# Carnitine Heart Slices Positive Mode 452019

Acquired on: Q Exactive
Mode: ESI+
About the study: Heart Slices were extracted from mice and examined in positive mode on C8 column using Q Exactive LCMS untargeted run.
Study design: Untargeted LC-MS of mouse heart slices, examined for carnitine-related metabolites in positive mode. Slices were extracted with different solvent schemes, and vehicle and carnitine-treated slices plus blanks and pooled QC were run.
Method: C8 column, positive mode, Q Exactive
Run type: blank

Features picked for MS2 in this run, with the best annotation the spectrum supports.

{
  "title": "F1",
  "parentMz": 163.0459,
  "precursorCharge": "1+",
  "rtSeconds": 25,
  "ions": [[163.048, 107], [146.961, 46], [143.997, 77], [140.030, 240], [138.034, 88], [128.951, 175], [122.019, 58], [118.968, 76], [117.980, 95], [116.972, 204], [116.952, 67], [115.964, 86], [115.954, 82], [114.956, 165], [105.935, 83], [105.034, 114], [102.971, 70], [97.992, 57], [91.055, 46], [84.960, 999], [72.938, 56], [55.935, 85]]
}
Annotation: Unknown.

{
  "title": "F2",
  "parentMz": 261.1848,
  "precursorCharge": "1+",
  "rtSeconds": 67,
  "ions": [[261.185, 999, "precursor"], [259.169, 347], [238.945, 32], [237.908, 110], [219.898, 59], [219.174, 34], [205.123, 137, "C13H17O2+ (C4H8 lost)"], [163.111, 40, "C11H15O+ (C6H10O lost)"], [149.132, 50, "C11H17+"], [145.101, 37, "C11H13+"], [113.060, 37, "C6H9O2+"], [109.101, 49, "C8H13+"], [107.086, 32, "C8H11+"], [105.070, 39, "C8H9+"], [95.086, 60, "C7H11+"], [93.070, 37, "C7H9+"], [91.055, 31, "C7H7+"], [84.960, 156], [81.070, 48, "C6H9+"], [69.070, 45, "C5H9+"], [57.071, 486, "C4H9+"], [55.055, 35, "C4H7+"]]
}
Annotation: C17H25O2+; most likely C17H24O2 as [M+H]+. No structure assigned. (p = 0.95)

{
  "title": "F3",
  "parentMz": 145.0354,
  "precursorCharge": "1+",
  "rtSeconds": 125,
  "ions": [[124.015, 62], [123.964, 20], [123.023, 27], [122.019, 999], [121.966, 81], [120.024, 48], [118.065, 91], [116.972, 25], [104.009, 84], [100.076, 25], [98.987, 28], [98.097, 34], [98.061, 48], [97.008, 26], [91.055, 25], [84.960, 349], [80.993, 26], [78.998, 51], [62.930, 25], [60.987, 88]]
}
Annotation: No confident match or formula.
